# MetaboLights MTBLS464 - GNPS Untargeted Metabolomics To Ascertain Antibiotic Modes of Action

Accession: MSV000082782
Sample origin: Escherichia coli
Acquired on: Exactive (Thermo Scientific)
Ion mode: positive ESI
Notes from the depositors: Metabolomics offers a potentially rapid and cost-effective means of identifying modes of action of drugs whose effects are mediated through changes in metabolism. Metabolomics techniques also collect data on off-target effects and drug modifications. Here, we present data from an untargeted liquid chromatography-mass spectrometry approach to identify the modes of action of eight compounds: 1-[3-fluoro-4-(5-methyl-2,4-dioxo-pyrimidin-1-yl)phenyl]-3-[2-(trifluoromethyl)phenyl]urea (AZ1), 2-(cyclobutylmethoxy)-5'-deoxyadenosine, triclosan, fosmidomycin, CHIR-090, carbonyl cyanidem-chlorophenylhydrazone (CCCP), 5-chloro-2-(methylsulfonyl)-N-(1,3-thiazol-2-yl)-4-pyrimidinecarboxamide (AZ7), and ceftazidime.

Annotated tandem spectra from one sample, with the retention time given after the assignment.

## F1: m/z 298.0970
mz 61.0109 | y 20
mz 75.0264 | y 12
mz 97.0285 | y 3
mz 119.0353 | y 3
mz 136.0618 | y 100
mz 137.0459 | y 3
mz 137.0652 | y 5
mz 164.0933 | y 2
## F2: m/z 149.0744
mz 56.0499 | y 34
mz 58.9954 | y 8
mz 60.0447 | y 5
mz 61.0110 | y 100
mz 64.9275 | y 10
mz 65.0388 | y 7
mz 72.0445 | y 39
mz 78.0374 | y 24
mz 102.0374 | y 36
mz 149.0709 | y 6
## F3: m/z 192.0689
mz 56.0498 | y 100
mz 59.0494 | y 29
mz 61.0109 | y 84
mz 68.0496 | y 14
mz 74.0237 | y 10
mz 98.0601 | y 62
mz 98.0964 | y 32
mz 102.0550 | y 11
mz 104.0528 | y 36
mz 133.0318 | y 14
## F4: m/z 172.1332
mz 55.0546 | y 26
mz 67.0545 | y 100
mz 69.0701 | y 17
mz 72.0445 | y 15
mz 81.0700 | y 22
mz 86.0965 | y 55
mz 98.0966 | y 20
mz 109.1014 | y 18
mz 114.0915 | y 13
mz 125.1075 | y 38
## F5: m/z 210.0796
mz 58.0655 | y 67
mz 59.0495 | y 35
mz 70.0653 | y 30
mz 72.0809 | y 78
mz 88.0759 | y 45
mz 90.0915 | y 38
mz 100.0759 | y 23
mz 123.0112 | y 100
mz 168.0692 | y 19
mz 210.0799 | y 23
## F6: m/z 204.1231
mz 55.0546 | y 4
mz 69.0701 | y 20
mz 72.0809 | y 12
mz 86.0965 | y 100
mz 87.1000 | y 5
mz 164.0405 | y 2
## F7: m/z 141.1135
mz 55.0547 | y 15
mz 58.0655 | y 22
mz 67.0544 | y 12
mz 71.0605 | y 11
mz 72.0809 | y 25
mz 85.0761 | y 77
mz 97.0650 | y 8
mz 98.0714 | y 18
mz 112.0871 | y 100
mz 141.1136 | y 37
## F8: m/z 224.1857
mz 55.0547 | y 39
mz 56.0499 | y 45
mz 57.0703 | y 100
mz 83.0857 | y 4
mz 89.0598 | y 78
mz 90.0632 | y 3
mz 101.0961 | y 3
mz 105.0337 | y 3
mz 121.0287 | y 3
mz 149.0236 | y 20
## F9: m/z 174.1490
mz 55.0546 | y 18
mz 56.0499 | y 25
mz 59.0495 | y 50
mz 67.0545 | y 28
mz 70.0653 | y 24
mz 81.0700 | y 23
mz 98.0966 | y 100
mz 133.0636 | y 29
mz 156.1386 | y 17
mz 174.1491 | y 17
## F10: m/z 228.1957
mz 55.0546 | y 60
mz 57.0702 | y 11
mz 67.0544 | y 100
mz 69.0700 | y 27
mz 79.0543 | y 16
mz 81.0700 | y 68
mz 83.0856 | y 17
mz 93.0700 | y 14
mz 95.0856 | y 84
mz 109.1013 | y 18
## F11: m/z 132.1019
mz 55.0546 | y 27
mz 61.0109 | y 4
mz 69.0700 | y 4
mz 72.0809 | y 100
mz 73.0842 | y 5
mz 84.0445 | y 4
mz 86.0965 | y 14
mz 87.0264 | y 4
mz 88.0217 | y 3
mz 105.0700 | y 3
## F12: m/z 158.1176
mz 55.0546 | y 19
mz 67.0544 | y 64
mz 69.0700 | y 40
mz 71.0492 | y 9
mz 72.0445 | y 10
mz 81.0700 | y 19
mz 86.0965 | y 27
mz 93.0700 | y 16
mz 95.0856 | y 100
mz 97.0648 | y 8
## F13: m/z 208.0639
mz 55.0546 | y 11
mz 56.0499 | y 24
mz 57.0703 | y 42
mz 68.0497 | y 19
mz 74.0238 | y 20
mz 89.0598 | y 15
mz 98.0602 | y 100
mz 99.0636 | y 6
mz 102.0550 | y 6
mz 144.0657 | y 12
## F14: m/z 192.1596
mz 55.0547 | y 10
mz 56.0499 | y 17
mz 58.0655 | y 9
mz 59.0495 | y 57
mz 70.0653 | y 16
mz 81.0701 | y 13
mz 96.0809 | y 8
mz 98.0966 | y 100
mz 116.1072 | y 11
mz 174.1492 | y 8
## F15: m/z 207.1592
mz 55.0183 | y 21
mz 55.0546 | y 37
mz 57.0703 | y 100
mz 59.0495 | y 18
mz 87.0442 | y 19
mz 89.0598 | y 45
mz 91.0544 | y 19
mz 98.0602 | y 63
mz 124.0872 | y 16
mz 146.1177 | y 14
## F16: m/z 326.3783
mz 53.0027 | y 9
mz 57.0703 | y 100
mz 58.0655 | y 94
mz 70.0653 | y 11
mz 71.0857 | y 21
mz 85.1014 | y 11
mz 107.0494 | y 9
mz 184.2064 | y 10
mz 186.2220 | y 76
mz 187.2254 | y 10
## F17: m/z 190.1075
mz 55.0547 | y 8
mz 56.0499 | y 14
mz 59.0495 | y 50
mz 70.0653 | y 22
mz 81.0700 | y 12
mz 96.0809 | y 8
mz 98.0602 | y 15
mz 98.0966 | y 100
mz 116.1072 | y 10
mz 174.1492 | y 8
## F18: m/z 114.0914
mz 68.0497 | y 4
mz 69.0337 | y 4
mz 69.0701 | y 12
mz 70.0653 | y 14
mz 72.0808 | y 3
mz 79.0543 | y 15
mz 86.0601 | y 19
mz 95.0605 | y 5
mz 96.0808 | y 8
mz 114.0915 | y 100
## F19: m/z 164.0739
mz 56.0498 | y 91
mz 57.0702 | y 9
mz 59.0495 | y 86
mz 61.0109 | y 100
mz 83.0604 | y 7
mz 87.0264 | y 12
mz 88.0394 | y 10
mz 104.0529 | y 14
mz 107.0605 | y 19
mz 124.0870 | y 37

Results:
F1 (298.0970): Putatively 5'-methylthioadenosine (C11H15N5O3S, [M+H]+): c12ncn(C3OC(CSC)C(O)C3O)c1ncnc2N. Observed at 6.9 min.
Peak formulas, by exact mass: 137.0459 = C5H5N4O+; 136.0618 = C5H6N5+ protonated adenine; 119.0353 = C5H3N4+; 97.0285 = C5H5O2+; 75.0264 = C3H7S+; 61.0109 = C2H5S+
F2 (149.0744): Ion C5H13N2OS+, likely [M+H]+ of C5H12N2OS; structure open. Observed at 6.9 min.
Peak formulas, by exact mass: 102.0374 = C4H8NS+ loss of CH5NO; 78.0374 = C2H8NS+ loss of C3H5NO; 72.0445 = C3H6NO+ loss of C2H7NS; 65.0388 = C5H5+ loss of H8N2OS; 61.0110 = C2H5S+ loss of C3H8N2O; 60.0447 = C2H6NO+ loss of C3H7NS; 58.9954 = C2H3S+ loss of C3H10N2O; 56.0499 = C3H6N+ loss of C2H7NOS
Ranked candidates for C5H12N2OS [M+H]+: 3-amino-N-(2-sulfanylethyl)propanamide, NCCC(=O)NCCS, p=0.46; S-(2-aminoethyl) 3-aminopropanethioate, NCCSC(=O)CCN, p=0.03; other, p=0.51
F3 (192.0689): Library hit: N-acetyl-dl-methionine; C7H13NO3S; [M+H]+; C(CCSC)(NC(C)=O)C(=O)O. Observed at 4.6 min.
Peak formulas, by exact mass: 133.0318 = C5H9O2S+ from *C(CCSC)C(=O)O; 104.0528 = C4H10NS+ loss of C3H4O3; 102.0550 = C4H8NO2+ loss of C3H6OS; 98.0964 = C6H12N+ loss of CH2O3S; 98.0601 = C5H8NO+ loss of C2H6O2S; 74.0237 = C2H4NO2+; 68.0496 = C4H6N+; 61.0109 = C2H5S+; 56.0498 = C3H6N+
F4 (172.1332): The ion is C9H18NO2+. Observed at 4.6 min.
Peak formulas, by exact mass: 114.0915 = C6H12NO+ loss of C3H6O; 109.1014 = C8H13+ loss of CH5NO2; 98.0966 = C6H12N+ loss of C3H6O2; 86.0965 = C5H12N+ loss of C4H6O2; 81.0700 = C6H9+ loss of C3H9NO2; 72.0445 = C3H6NO+; 69.0701 = C5H9+; 67.0545 = C5H7+; 55.0546 = C4H7+
F5 (210.0796): The ion is C7H16NO4S+. Observed at 4.9 min.
Peak formulas, by exact mass: 210.0799 = C7H16NO4S+ (precursor); 168.0692 = C5H14NO3S+ loss of C2H2O; 123.0112 = C3H7O3S+ loss of C4H9NO; 100.0759 = C5H10NO+; 90.0915 = C4H12NO+; 88.0759 = C4H10NO+; 72.0809 = C4H10N+; 70.0653 = C4H8N+; 59.0495 = C3H7O+; 58.0655 = C3H8N+
Ranked candidates: CC(=O)[N+](C)(C)CCCS(=O)(=O)O as [M]+ (in silico), p=0.13; 3[N-Morpholino]propane sulfonic acid, O=S(=O)(O)CCCN1CCOCC1 as [M+H]+, p=0.06; other, p=0.81
F6 (204.1231): The ion is C9H18NO4+. Observed at 4.6 min.
Peak formulas, by exact mass: 86.0965 = C5H12N+; 72.0809 = C4H10N+; 69.0701 = C5H9+
F7 (141.1135): Ion C6H13N4+, likely [M+H]+ of C6H12N4; structure open. Observed at 4.6 min.
Peak formulas, by exact mass: 141.1136 = C6H13N4+ (precursor); 112.0871 = C5H10N3+ loss of CH3N; 98.0714 = C4H8N3+ loss of C2H5N; 85.0761 = C4H9N2+ loss of C2H4N2; 72.0809 = C4H10N+ loss of C2H3N3; 71.0605 = C3H7N2+ loss of C3H6N2; 58.0655 = C3H8N+ loss of C3H5N3; 55.0547 = C4H7+ loss of C2H6N4
Ranked candidates for C6H12N4 [M+H]+: Methenamine, C1N2CN3CN1CN(C2)C3, p=0.30; 1,3,5,7-tetrazatricyclo[5.1.1.13,5]decane, C1N2CN1CN1CN(C1)C2, p=0.15; 1,3,6,8-tetrazatricyclo[4.3.1.03,8]decane, C1CN2CN3CN1CN2C3, p=0.05; other, p=0.50
F8 (224.1857): The ion is C10H26NO4+. Observed at 5.1 min.
Peak formulas, by exact mass: 89.0598 = C4H9O2+; 57.0703 = C4H9+; 55.0547 = C4H7+
F9 (174.1490): The ion is C9H20NO2+. Observed at 4.8 min.
Peak formulas, by exact mass: 174.1491 = C9H20NO2+ (precursor); 156.1386 = C9H18NO+ loss of H2O; 98.0966 = C6H12N+ loss of C3H8O2; 81.0700 = C6H9+ loss of C3H11NO2; 70.0653 = C4H8N+; 67.0545 = C5H7+; 59.0495 = C3H7O+; 56.0499 = C3H6N+; 55.0546 = C4H7+
Ranked candidates: Triisopropanolamine, CC(O)CN(CC(C)O)CC(C)O as [M+H-H2O]+, p=0.30; 1-(2,6-dimethylmorpholin-4-yl)propan-2-ol, CC(O)CN1CC(C)OC(C)C1 as [M+H]+, p=0.14; other, p=0.56
F10 (228.1957): The ion is C13H26NO2+. Observed at 4.2 min.
Peak formulas, by exact mass: 109.1013 = C8H13+; 95.0856 = C7H11+; 93.0700 = C7H9+; 83.0856 = C6H11+; 81.0700 = C6H9+; 79.0543 = C6H7+; 69.0700 = C5H9+; 67.0544 = C5H7+; 57.0702 = C4H9+; 55.0546 = C4H7+
F11 (132.1019): Ion C6H14NO2+, likely [M+H]+ of C6H13NO2; structure open. Observed at 4.6 min.
Peak formulas, by exact mass: 86.0965 = C5H12N+ loss of CH2O2; 72.0809 = C4H10N+ loss of C2H4O2; 69.0700 = C5H9+ loss of CH5NO2; 55.0546 = C4H7+ loss of C2H7NO2
Ranked candidates for C6H13NO2 [M+H]+: Valine methyl ester, COC(=O)C(N)C(C)C, p=0.46; beta-Homovaline, CC(C)C(N)CC(=O)O, p=0.04; other, p=0.50
F12 (158.1176): Ion C8H16NO2+, likely [M+H]+ of C8H15NO2; structure open. Observed at 4.6 min.
Peak formulas, by exact mass: 97.0648 = C6H9O+ loss of C2H7NO; 95.0856 = C7H11+ loss of CH5NO2; 93.0700 = C7H9+ loss of CH7NO2; 86.0965 = C5H12N+ loss of C3H4O2; 81.0700 = C6H9+ loss of C2H7NO2; 72.0445 = C3H6NO+ loss of C5H10O; 71.0492 = C4H7O+ loss of C4H9NO; 69.0700 = C5H9+ loss of C3H7NO2; 67.0544 = C5H7+ loss of C3H9NO2; 55.0546 = C4H7+
F13 (208.0639): Ion C7H14NO4S+, likely [M+H]+ of C7H13NO4S; structure open. Observed at 5.7 min.
Peak formulas, by exact mass: 144.0657 = C6H10NO3+ loss of CH4OS; 102.0550 = C4H8NO2+; 98.0602 = C5H8NO+; 89.0598 = C4H9O2+; 74.0238 = C2H4NO2+; 68.0497 = C4H6N+; 57.0703 = C4H9+; 56.0499 = C3H6N+; 55.0546 = C4H7+
Ranked candidates for C7H13NO4S [M+H]+: N-Acetylmethionine sulfoxide, CC(=O)NC(CCS(C)=O)C(=O)O, p=0.12; other, p=0.88
F14 (192.1596): Level 2: Triisopropanolamine | C9H21NO3 | [M+H]+ | CC(O)CN(CC(C)O)CC(C)O. Observed at 5.0 min.
Peak formulas, by exact mass: 174.1492 = C9H20NO2+ loss of H2O; 116.1072 = C6H14NO+ loss of C3H8O2; 98.0966 = C6H12N+ loss of C3H10O3; 96.0809 = C6H10N+ loss of C3H12O3; 81.0701 = C6H9+; 70.0653 = C4H8N+; 59.0495 = C3H7O+; 58.0655 = C3H8N+; 56.0499 = C3H6N+; 55.0547 = C4H7+
F15 (207.1592): Ion C10H23O4+, likely [M+H]+ of C10H22O4; structure open. Class: Organooxygen compounds. Observed at 6.8 min.
Peak formulas, by exact mass: 91.0544 = C7H7+; 89.0598 = C4H9O2+; 87.0442 = C4H7O2+; 59.0495 = C3H7O+; 57.0703 = C4H9+; 55.0546 = C4H7+; 55.0183 = C3H3O+
Ranked candidates for C10H22O4 [M+H]+: Triethylene glycol monobutyl ether, CCCCOCCOCCOCCO, p=0.23; other, p=0.77
F16 (326.3783): Didecyl-dimethylammonium, CCCCCCCCCC[N+](C)(C)CCCCCCCCCC or a close isomer (C22H48N, [M]+). Observed at 6.9 min.
Peak formulas, by exact mass: 186.2220 = C12H28N+; 184.2064 = C12H26N+; 85.1014 = C6H13+; 71.0857 = C5H11+; 58.0655 = C3H8N+; 57.0703 = C4H9+
Ranked candidates for C22H48N [M]+: Didecyl-dimethylammonium, CCCCCCCCCC[N+](C)(C)CCCCCCCCCC, p=0.95; other, p=0.05
F17 (190.1075): The ion is C8H16NO4+. Observed at 5.0 min.
Peak formulas, by exact mass: 116.1072 = C6H14NO+ loss of C2H2O3; 98.0966 = C6H12N+ loss of C2H4O4; 98.0602 = C5H8NO+ loss of C3H8O3; 96.0809 = C6H10N+ loss of C2H6O4; 81.0700 = C6H9+; 70.0653 = C4H8N+; 59.0495 = C3H7O+; 56.0499 = C3H6N+; 55.0547 = C4H7+
F18 (114.0914): The ion is C6H12NO+. Observed at 6.8 min.
Peak formulas, by exact mass: 114.0915 = C6H12NO+ (precursor); 96.0808 = C6H10N+ loss of H2O; 86.0601 = C4H8NO+ loss of C2H4; 79.0543 = C6H7+ loss of H2O + NH3; 72.0808 = C4H10N+ loss of C2H2O; 70.0653 = C4H8N+ loss of C2H4O; 69.0701 = C5H9+ loss of CH3NO; 69.0337 = C4H5O+ loss of C2H7N; 68.0497 = C4H6N+ loss of C2H6O
F19 (164.0739): The ion is C6H14NO2S+. Class: Carboxylic acids and derivatives. Observed at 4.6 min.
Peak formulas, by exact mass: 104.0529 = C4H10NS+ loss of C2H4O2; 88.0394 = C3H6NO2+ loss of C3H8S; 87.0264 = C4H7S+ loss of C2H7NO2; 61.0109 = C2H5S+; 59.0495 = C3H7O+; 57.0702 = C4H9+; 56.0498 = C3H6N+
